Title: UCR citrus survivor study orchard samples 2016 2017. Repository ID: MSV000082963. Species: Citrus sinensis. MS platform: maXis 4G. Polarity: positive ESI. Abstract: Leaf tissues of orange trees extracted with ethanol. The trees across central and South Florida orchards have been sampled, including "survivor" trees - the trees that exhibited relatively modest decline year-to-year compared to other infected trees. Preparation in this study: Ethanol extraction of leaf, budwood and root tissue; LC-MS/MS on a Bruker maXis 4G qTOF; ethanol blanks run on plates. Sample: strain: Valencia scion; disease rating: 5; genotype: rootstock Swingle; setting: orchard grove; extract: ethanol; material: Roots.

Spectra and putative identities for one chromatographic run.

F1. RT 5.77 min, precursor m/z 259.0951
199.0704: 0.008, 201.0543: 0.036 [C12H9O3+], 203.0334: 0.022 [C11H7O4+],
213.0516: 0.035 [C13H9O3+], 215.0710: 0.007, 226.0623: 0.008,
227.0691: 0.089 [C14H11O3+], 228.0768: 0.011, 229.0479: 0.224 [C13H9O4+],
229.0845: 0.009 [C14H13O3+], 230.0517: 0.016, 243.0638: 0.021 [C14H11O4+],
244.0723: 0.037, 259.0949: 1.000 [C15H15O4+ (precursor)]
Result: The ion is C15H15O4+.

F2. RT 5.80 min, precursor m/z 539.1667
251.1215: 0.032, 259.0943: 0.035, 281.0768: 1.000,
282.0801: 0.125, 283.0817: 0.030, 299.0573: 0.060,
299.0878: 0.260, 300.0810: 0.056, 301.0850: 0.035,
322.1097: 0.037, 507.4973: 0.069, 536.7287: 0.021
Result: The ion is C30H28NaO8+.

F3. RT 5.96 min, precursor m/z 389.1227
169.0137: 0.026 [C7H5O5+], 197.0058: 0.033 [C8H5O6+], 331.0771: 0.029 [C17H15O7+],
341.0613: 0.105 [C18H13O7+], 343.0789: 0.049 [C18H15O7+], 344.0453: 0.030,
356.0890: 0.068, 359.0755: 0.459 [C18H15O8+], 360.0831: 0.058,
373.0955: 0.029, 374.0972: 0.057, 375.0872: 0.035,
387.1855: 0.026, 389.1211: 1.000 [C20H21O8+ (precursor)]
Result: C20H20O8, [M+H]+: 5-Demethylnobiletin or an isomer (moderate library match). COc1ccc(-c2cc(=O)c3c(O)c(OC)c(OC)c(OC)c3o2)cc1OC

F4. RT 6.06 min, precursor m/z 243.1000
131.0489: 0.106 [C9H7O+], 145.0638: 0.013 [C10H9O+], 159.0441: 0.045 [C10H7O2+],
173.0571: 0.025 [C11H9O2+], 175.0380: 0.057 [C10H7O3+], 187.0393: 0.047 [C11H7O3+],
189.0525: 0.272 [C11H9O3+], 190.0547: 0.023, 201.0511: 0.067,
202.0509: 0.015, 203.0691: 0.017 [C12H11O3+], 211.0716: 0.019,
213.0524: 0.045 [C13H9O3+], 243.1001: 1.000 [C15H15O3+ (precursor)]
Result: The ion is C15H15O3+. Likely class: Coumarins and derivatives.

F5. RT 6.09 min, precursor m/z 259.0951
161.0606: 0.020, 177.0547: 0.026 [C10H9O3+], 189.0522: 0.104 [C11H9O3+],
201.0516: 0.018 [C12H9O3+], 202.0241: 0.030, 205.0500: 0.141 [C11H9O4+],
217.0471: 0.085 [C12H9O4+], 217.0859: 0.053 [C13H13O3+], 227.0681: 0.018 [C14H11O3+],
229.0476: 0.064 [C13H9O4+], 231.0996: 0.015 [C14H15O3+], 244.0707: 0.028,
252.9464: 0.015, 259.0949: 1.000 [C15H15O4+ (precursor)]
Result: The ion is C15H15O4+.

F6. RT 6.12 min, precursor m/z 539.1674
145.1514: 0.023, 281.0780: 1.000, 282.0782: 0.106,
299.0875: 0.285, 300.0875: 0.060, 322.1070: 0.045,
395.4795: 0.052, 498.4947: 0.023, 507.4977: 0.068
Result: The ion is C30H28NaO8+.

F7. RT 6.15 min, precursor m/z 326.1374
227.0583: 0.037, 255.0469: 0.079, 270.0743: 1.000 [C15H12NO4+],
271.0797: 0.143, 272.0877: 0.023, 326.1389: 0.212 [C19H20NO4+ (precursor)]
Result: The ion is C19H20NO4+.
Chance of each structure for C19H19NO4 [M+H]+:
- Junosine, CC(C)=CCc1c(O)cc2c(c1O)c(=O)c1cccc(O)c1n2C: 0.22
- Buxifoliadine C, COc1cc2[nH]c3c(O)cccc3c(=O)c2c(O)c1CC=C(C)C: 0.10
- Glycocitrine-I, CC(C)=CCc1c(O)cc(O)c2c(=O)c3cccc(O)c3n(C)c12: 0.06
- not listed: 0.62

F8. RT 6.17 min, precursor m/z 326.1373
199.0617: 0.024, 227.0542: 0.045, 255.0491: 0.112,
259.0927: 0.024, 270.0741: 1.000 [C15H12NO4+], 271.0760: 0.120,
326.1368: 0.273 [C19H20NO4+ (precursor)]
Result: The ion is C19H20NO4+.
Chance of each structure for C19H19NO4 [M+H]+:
- Junosine, CC(C)=CCc1c(O)cc2c(c1O)c(=O)c1cccc(O)c1n2C: 0.22
- Buxifoliadine C, COc1cc2[nH]c3c(O)cccc3c(=O)c2c(O)c1CC=C(C)C: 0.10
- Glycocitrine-I, CC(C)=CCc1c(O)cc(O)c2c(=O)c3cccc(O)c3n(C)c12: 0.06
- not listed: 0.62

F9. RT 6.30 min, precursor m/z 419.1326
84.8833: 0.024, 255.2174: 0.028, 313.0356: 0.040,
328.0549: 0.029, 355.2206: 0.060, 356.0519: 0.036,
371.0756: 0.072 [C19H15O8+], 374.0677: 0.045, 389.0862: 0.294 [C19H17O9+],
390.0901: 0.038, 391.0197: 0.025, 403.0986: 0.030 [C20H19O9+],
404.1161: 0.033, 419.1320: 1.000 [C21H23O9+ (precursor)]
Result: Ion C21H23O9+, likely [M+H]+ of C21H22O9; structure open. Likely class: Flavonoids.
Chance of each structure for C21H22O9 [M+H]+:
- Natsudaidain, COc1ccc(-c2oc3c(OC)c(OC)c(OC)c(OC)c3c(=O)c2O)cc1OC: 0.06
- 8-Hydroxy-3,5,7,3',4',5'-hexamethoxyflavone, COc1cc(-c2oc3c(O)c(OC)cc(OC)c3c(=O)c2OC)cc(OC)c1OC: 0.04
- 3'-Hydroxy-5,6,7,8,4',5'-hexamethoxyflavone, COc1cc(-c2cc(=O)c3c(OC)c(OC)c(OC)c(OC)c3o2)cc(O)c1OC: 0.04
- COc1ccc(-c2oc3c(O)c(OC)c(OC)c(OC)c3c(=O)c2OC)cc1OC: 0.03
- COc1ccc(-c2oc3c(OC)c(OC)c(OC)c(O)c3c(=O)c2OC)cc1OC: 0.03
- not listed: 0.80

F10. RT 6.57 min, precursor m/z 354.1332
282.0741: 0.033 [C16H12NO4+], 284.0527: 0.070 [C15H10NO5+], 285.0537: 0.025,
296.0895: 0.026 [C17H14NO4+], 298.0676: 0.051 [C16H12NO5+], 306.0757: 0.045 [C18H12NO4+],
309.0616: 0.023, 322.1102: 0.037, 324.0827: 0.123 [C18H14NO5+],
325.0865: 0.023, 338.0954: 0.022, 339.1129: 0.054,
340.1103: 0.021, 354.1320: 1.000 [C20H20NO5+ (precursor)]
Result: The ion is C20H20NO5+.

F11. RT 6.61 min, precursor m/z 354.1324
186.0485: 0.034, 242.0443: 0.089 [C13H8NO4+], 250.0496: 0.035 [C15H8NO3+],
265.0630: 0.031, 278.0804: 0.038 [C17H12NO3+], 284.0533: 0.210 [C15H10NO5+],
296.0546: 0.045 [C16H10NO5+], 298.0720: 0.127 [C16H12NO5+], 310.1054: 0.053 [C18H16NO4+],
311.1271: 0.041 [C19H19O4+], 324.0828: 0.280 [C18H14NO5+], 338.1017: 0.073 [C19H16NO5+],
339.1104: 0.080, 354.1319: 1.000 [C20H20NO5+ (precursor)]
Result: The ion is C20H20NO5+.

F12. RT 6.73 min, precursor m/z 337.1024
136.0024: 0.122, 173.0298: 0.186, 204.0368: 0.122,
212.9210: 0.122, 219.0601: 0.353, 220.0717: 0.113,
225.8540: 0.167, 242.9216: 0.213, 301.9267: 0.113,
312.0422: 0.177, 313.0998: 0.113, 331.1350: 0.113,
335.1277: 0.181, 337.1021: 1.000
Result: Unassigned.

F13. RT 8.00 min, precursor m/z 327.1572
203.0332: 0.031 [C11H7O4+], 207.0824: 0.023, 211.0697: 0.048,
213.0492: 0.046, 239.0689: 0.138 [C15H11O3+], 241.0498: 0.044 [C14H9O4+],
253.0823: 0.033 [C16H13O3+], 255.0630: 0.024 [C15H11O4+], 256.0658: 0.037,
271.0947: 0.124 [C16H15O4+], 285.1155: 0.064, 297.1111: 0.106 [C18H17O4+],
298.1117: 0.034, 327.1580: 1.000 [C20H23O4+ (precursor)]
Result: The ion is C20H23O4+.

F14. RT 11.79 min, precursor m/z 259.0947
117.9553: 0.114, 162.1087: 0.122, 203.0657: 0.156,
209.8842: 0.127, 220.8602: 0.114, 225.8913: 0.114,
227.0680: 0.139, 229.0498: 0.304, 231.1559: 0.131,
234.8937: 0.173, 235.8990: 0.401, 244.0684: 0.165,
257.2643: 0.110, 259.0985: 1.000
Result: Unassigned.

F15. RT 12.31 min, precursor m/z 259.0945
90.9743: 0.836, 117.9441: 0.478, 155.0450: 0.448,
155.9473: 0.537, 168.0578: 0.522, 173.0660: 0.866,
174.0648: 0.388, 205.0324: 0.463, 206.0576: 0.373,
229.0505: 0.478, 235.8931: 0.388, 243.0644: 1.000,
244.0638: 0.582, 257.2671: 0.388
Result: Unassigned.

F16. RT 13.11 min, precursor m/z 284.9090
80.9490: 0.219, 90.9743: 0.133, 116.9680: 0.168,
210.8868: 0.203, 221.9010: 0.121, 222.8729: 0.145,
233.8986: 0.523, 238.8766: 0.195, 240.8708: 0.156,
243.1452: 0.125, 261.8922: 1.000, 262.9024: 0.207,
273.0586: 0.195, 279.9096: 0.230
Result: No annotation.

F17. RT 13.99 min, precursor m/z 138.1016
80.9456: 0.036, 97.0624: 0.067, 98.0711: 0.043 [C4H8N3+],
109.0746: 0.047 [C6H9N2+], 110.0729: 0.056, 116.9708: 0.049,
119.9533: 0.049, 122.0821: 0.045, 138.1024: 1.000 [C7H12N3+ (precursor)]
Result: Ion C7H12N3+, likely [M+H]+ of C7H11N3; structure open.
Chance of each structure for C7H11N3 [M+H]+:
- 1-cyclopropyl-N-methylpyrazol-3-amine, CNc1ccn(C2CC2)n1: 0.20
- 2-methyl-N-prop-2-enylpyrazol-3-amine, C=CCNc1ccnn1C: 0.12
- 2-methyl-4,5,6,7-tetrahydro-1H-imidazo[4,5-b]pyridine, Cc1nc2c([nH]1)CCCN2: 0.09
- not listed: 0.59
